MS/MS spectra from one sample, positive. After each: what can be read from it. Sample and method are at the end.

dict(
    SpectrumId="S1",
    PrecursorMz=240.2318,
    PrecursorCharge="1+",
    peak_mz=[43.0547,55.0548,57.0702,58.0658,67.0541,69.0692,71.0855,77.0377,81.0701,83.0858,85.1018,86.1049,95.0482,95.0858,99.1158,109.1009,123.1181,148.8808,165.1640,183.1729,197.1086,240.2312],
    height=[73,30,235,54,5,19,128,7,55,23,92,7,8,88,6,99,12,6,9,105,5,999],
    label=["C3H7+","C4H7+","C4H9+","C3H8N+","","C5H9+","C5H11+","","C6H9+","C6H11+","C6H13+","","","C7H11+","","C8H13+","","","","","","precursor"]
)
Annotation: The ion is C15H30NO+.
Ranked candidates for C15H31NO2 [M+H-H2O]+: 0.15 Lauric isopropanolamide, CCCCCCCCCCCC(=O)NCC(C)O | 0.08 N-(3-hydroxypropyl)dodecanamide, CCCCCCCCCCCC(=O)NCCCO | 0.77 something else

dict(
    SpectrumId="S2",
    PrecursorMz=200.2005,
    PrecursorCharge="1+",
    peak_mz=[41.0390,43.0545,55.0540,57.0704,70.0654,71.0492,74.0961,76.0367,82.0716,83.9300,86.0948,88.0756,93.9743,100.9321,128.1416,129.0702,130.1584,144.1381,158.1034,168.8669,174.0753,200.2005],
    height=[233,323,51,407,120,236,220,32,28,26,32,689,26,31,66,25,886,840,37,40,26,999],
    label=["C3H5+","C3H7+","C4H7+","C4H9+","C4H8N+","C4H7O+","C4H12N+","","","","","C4H10NO+","","","","","C8H20N+ loss of C4H6O","C8H18NO+ loss of C4H8","","","","precursor"]
)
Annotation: C12H26NO+; most likely C12H25NO as [M+H]+. No structure assigned.
Ranked candidates for C12H25NO [M+H]+: 0.47 N,N-dibutylbutanamide, CCCCN(CCCC)C(=O)CCC | 0.53 something else

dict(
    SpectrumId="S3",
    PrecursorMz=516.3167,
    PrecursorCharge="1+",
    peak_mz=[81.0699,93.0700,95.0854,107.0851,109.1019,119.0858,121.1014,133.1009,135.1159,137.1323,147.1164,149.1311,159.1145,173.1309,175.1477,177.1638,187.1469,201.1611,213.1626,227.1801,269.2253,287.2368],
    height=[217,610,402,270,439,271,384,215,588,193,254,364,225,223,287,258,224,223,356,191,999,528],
    label=["C6H9+","C7H9+","C7H11+","C8H11+","","C9H11+","C9H13+","C10H13+","C10H15+","C10H17+","C11H15+","","","","C13H19+","C13H21+","C14H19+","","C16H21+","C17H23+","C20H29+","C20H31O+"]
)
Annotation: C26H46NO9+; most likely C26H42O9 as [M+NH4]+. No structure assigned.

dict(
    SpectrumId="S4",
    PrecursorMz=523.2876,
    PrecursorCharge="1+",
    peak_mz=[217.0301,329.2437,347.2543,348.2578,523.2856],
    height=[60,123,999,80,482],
    label=["","C20H34NaO2+","C20H36NaO3+","","precursor"]
)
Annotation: C26H44NaO9+; most likely C26H44O9 as [M+Na]+. No structure assigned.

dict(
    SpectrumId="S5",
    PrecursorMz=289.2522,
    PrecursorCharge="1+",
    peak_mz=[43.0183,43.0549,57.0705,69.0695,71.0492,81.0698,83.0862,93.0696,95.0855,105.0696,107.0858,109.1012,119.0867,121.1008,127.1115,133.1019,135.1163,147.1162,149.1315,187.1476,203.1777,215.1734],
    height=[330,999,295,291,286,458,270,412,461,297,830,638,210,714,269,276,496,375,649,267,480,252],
    label=["C2H3O+","C3H7+","C4H9+","C5H9+","C4H7O+","C6H9+","C6H11+","C7H9+","C7H11+","C8H9+","C8H11+","C8H13+","","C9H13+","C8H15O+","","C10H15+","C11H15+","C11H17+","C14H19+","",""]
)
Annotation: The ion is C20H33O+.

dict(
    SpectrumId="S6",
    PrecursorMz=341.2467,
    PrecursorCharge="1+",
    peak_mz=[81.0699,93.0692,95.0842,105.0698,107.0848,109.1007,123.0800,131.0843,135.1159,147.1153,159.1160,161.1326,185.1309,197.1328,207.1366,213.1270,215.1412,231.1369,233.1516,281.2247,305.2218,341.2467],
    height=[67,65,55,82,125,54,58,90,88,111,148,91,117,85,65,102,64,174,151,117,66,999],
    label=["C6H9+","C7H9+","","C8H9+","C8H11+","C8H13+","C8H11O+","C10H11+","C10H15+","","C12H15+","C12H17+","","C15H17+","C13H19O2+","C15H17O+","","C15H19O2+","","C21H29+ loss of C2H4O2","","precursor"]
)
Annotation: The ion is C23H33O2+.

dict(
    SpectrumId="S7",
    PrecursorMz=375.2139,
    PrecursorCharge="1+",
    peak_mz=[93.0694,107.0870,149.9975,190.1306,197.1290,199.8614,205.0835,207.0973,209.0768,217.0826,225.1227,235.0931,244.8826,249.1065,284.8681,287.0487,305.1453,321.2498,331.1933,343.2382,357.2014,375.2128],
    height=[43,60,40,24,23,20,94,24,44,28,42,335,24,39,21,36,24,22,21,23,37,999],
    label=["C7H9+","","","","","","C10H14NaO3+","","","C11H14NaO3+","","C11H16NaO4+","","","","","","","","","C20H30NaO4+ loss of H2O","precursor"]
)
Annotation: The ion is C20H32NaO5+.
Ranked candidates for C20H32O5 [M+Na]+: 0.11 PGI2, CCCCCC(O)C=CC1C(O)CC2OC(=CCCCC(=O)O)CC21 | 0.08 Thromboxane A2, CCCCCC(O)C=CC1OC2CC(O2)C1CC=CCCCC(=O)O | 0.07 15-keto Prostaglandin E1, CCCCCC(=O)C=CC1C(O)CC(=O)C1CCCCCCC(=O)O | 0.74 something else

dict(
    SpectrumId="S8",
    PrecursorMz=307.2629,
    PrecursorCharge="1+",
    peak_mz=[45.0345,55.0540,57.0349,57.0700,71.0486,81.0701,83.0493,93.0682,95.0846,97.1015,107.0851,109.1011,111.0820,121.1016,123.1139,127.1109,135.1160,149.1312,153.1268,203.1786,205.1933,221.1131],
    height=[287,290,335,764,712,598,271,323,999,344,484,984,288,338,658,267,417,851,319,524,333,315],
    label=["","C4H7+","","C4H9+","C4H7O+","C6H9+","C5H7O+","","C7H11+","C7H13+","C8H11+","C8H13+","","C9H13+","","C8H15O+","C10H15+","C11H17+","C10H17O+","C15H23+","",""]
)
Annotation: The ion is C20H35O2+.

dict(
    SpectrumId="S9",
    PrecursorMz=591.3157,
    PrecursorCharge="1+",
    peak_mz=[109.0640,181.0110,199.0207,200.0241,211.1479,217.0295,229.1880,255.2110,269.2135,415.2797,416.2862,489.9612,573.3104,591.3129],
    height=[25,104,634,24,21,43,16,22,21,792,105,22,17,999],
    label=["","C6H6NaO5+","C6H8NaO6+","","","","","","","C24H40NaO4+","","","","precursor"]
)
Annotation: C30H48NaO10+; most likely C30H48O10 as [M+Na]+. No structure assigned. Class: Steroids and steroid derivatives.
Ranked candidates for C30H48O10 [M+Na]+: 0.18 chenodeoxycholoyl-24-O-(beta-glucuronate), CC(CCC(=O)OC1OC(C(=O)O)C(O)C(O)C1O)C1CCC2C3C(O)CC4CC(O)CCC4(C)C3CCC12C | 0.10 hyodeoxycholate 6-O-(beta-glucuronate), CC(CCC(=O)O)C1CCC2C3CC(OC4OC(C(=O)O)C(O)C(O)C4O)C4CC(O)CCC4(C)C3CCC12C | 0.07 CC(CCC(=O)O)C1CCC2C3C(O)CC4CC(OC5OC(C(=O)O)C(O)C(O)C5O)CCC4(C)C3CCC12C | 0.07 deoxycholoyl-24-O-(beta-glucuronate), CC(CCC(=O)OC1OC(C(=O)O)C(O)C(O)C1O)C1CCC2C3CCC4CC(O)CCC4(C)C3CC(O)C12C | 0.58 something else

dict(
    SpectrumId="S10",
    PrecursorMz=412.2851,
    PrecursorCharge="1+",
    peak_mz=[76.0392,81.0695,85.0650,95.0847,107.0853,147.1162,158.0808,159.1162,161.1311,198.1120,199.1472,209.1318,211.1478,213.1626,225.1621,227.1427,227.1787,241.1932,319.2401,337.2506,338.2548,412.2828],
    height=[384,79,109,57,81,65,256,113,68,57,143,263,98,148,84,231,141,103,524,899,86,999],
    label=["C2H6NO2+","C6H9+","C5H9O+","C7H11+","C8H11+","C11H15+","C7H12NO3+","C12H15+","C12H17+","C10H16NO3+","C15H19+","C16H17+","C16H19+","C16H21+","C17H21+","C16H19O+","C17H23+","","C24H31+ loss of C2H7NO3","C24H33O+ loss of C2H5NO2","","precursor"]
)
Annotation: The ion is C26H38NO3+. Class: Steroids and steroid derivatives. Possibly formed in the source.

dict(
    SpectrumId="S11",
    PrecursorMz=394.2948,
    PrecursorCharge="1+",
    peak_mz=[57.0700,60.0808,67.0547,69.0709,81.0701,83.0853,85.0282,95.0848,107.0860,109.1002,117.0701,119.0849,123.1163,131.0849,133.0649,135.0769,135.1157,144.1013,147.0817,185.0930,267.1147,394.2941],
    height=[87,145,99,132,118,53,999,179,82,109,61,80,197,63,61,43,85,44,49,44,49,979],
    label=["C4H9+","C3H10N+","C5H7+","","C6H9+","C6H11+","C4H5O2+","C7H11+","C8H11+","C8H13+","C9H9+","C9H11+","C9H15+","C10H11+","C9H9O+","","C10H15+","C7H14NO2+","","","","precursor"]
)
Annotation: Level 3: CAR 16:3 | C23H39NO4 | [M+H]+. The chain is known only by its carbons and double bonds.

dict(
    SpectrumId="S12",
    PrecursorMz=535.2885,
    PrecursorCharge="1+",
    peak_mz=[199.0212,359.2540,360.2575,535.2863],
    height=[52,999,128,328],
    label=["C6H8NaO6+","C21H36NaO3+","","precursor"]
)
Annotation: C27H44NaO9+; most likely C27H44O9 as [M+Na]+. No structure assigned. Class: Steroids and steroid derivatives.
Ranked candidates for C27H44O9 [M+Na]+: 0.09 Pregnanetriol 3a-O-b-glucuronide, CC(O)C1(O)CCC2C3CCC4CC(OC5OC(C(=O)O)C(O)C(O)C5O)CCC4(C)C3CCC21C | 0.04 CC(O)C1CCC2C3CC(O)C4CC(OC5OC(C(=O)O)C(O)C(O)C5O)CCC4(C)C3CCC12C | 0.87 something else

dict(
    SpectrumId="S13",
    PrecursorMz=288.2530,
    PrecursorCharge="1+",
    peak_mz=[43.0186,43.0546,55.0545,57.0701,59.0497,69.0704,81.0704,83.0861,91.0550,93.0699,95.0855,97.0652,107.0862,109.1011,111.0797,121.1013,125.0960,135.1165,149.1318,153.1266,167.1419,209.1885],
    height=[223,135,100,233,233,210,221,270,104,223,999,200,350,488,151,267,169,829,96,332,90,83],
    label=["C2H3O+","C3H7+","C4H7+","C4H9+","C3H7O+","C5H9+","C6H9+","C6H11+","C7H7+","C7H9+","C7H11+","C6H9O+","C8H11+","C8H13+","C7H11O+","C9H13+","C8H13O+","C10H15+","C11H17+","C10H17O+","","C14H25O+ loss of C2H9NO2"]
)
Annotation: C16H34NO3+; most likely C16H30O3 as [M+NH4]+. No structure assigned.
Ranked candidates for C16H30O3 [M+NH4]+: 0.18 7-(2-hydroxyethoxy)-2,4,7,9-tetramethyldec-5-yn-4-ol, CC(C)CC(C)(O)C#CC(C)(CC(C)C)OCCO | 0.82 something else

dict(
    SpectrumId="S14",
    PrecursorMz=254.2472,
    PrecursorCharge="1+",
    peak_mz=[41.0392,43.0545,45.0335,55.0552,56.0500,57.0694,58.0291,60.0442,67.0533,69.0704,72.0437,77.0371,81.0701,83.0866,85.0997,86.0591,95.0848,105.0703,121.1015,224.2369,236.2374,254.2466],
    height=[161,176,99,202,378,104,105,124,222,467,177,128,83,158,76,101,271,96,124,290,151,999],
    label=["C3H5+","C3H7+","C2H5O+","","C3H6N+","C4H9+","C2H4NO+","C2H6NO+","C5H7+","C5H9+","C3H6NO+","","C6H9+","","","C4H8NO+","C7H11+","C8H9+","C9H13+","C15H30N+ loss of CH2O","C16H30N+ loss of H2O","precursor"]
)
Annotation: C16H32NO+; most likely C16H31NO as [M+H]+. No structure assigned.

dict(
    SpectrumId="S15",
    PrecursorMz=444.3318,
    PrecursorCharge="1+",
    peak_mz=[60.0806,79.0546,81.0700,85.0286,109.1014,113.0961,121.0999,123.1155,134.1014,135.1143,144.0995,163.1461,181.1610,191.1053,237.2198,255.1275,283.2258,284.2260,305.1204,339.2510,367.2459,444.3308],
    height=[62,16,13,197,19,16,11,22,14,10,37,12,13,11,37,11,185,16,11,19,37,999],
    label=["C3H10N+","C6H7+","C6H9+","C4H5O2+","C8H13+","C7H13O+","","","","","","","","C12H15O2+","C16H29O+","","C17H31O3+","","","C20H35O4+","C21H35O5+ loss of C3H11NO","precursor"]
)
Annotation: CAR 17:1;O2, C24H45NO6, [M+H]+; acylcarnitine by its class-specific fragments. Only the carbons, unsaturation and extra oxygens of the chain are known.

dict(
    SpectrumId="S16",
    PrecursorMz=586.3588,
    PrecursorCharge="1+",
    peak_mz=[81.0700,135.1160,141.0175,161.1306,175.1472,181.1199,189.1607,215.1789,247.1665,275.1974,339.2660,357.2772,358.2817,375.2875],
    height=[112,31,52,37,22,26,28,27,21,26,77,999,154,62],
    label=["C6H9+","","C6H5O4+","","","","","","","","","C24H37O2+","","C24H39O3+"]
)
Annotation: C30H52NO10+; most likely C30H48O10 as [M+NH4]+. No structure assigned. Class: Steroids and steroid derivatives.
Ranked candidates for C30H48O10 [M+NH4]+: 0.14 CC(CCC(=O)O)C1CCC2C3C(O)CC4CC(OC5OC(C(=O)O)C(O)C(O)C5O)CCC4(C)C3CCC12C | 0.11 chenodeoxycholoyl-24-O-(beta-glucuronate), CC(CCC(=O)OC1OC(C(=O)O)C(O)C(O)C1O)C1CCC2C3C(O)CC4CC(O)CCC4(C)C3CCC12C | 0.06 hyodeoxycholate 6-O-(beta-glucuronate), CC(CCC(=O)O)C1CCC2C3CC(OC4OC(C(=O)O)C(O)C(O)C4O)C4CC(O)CCC4(C)C3CCC12C | 0.05 deoxycholic acid 3-glucuronide, CC(CCC(=O)O)C1CCC2C3CCC4CC(OC5OC(C(=O)O)C(O)C(O)C5O)CCC4(C)C3CC(O)C12C | 0.64 something else

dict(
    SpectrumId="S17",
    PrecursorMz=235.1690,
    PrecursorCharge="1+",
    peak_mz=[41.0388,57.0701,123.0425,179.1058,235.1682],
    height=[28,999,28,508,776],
    label=["","C4H9+","","C11H15O2+ loss of C4H8","precursor"]
)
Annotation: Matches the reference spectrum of 3,5-Ditert-butyl-4-hydroxybenzaldehyde. Formula C15H22O2, ion [M+H]+, structure CC(C)(C)c1cc(C=O)cc(C(C)(C)C)c1O. The spectrum does not separate it from Petasol (C=C(C)C1CC2(C)C(=CC1=O)CCC(O)C2C).

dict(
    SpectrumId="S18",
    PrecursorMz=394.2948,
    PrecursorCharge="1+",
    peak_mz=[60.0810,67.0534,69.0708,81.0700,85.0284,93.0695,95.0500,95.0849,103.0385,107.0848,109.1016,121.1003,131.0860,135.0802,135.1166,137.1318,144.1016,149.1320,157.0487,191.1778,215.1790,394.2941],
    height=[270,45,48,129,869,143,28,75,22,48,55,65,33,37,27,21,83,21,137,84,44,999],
    label=["C3H10N+","C5H7+","","C6H9+","C4H5O2+","C7H9+","","C7H11+","","C8H11+","C8H13+","C9H13+","","C9H11O+","","","C7H14NO2+","","C7H9O4+","","C16H23+","precursor"]
)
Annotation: The ion is C23H40NO4+. Class: Fatty Acyls.

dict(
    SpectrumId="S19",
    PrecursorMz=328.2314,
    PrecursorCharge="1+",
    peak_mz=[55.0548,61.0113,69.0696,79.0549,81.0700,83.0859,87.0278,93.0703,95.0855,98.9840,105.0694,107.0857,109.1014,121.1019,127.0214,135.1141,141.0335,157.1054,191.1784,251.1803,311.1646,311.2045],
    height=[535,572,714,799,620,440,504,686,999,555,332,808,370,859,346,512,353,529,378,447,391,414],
    label=["C4H7+","C2H5S+","C5H9+","C6H7+","C6H9+","C6H11+","","C7H9+","C7H11+","","C8H9+","C8H11+","C8H13+","","C6H7OS+","","","","C14H23+","","","C18H31O2S+ loss of NH3"]
)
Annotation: The ion is C18H34NO2S+.

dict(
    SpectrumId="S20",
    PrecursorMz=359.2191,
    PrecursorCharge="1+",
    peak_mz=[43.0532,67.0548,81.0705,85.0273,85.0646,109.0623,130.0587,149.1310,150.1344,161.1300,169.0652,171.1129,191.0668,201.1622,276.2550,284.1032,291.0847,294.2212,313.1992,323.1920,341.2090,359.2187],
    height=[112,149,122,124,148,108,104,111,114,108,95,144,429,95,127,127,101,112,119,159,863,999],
    label=["C3H7+","C5H7+","C6H9+","C4H5O2+","C5H9O+","C5H10NaO+","","","","","C12H9O+","","C9H12NaO3+","","","","","","","","C20H30NaO3+ loss of H2O","precursor"]
)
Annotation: The ion is C20H32NaO4+.

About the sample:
Organism: Homo sapiens
Acquired on: 6545 Q-TOF LC/MS
Dataset: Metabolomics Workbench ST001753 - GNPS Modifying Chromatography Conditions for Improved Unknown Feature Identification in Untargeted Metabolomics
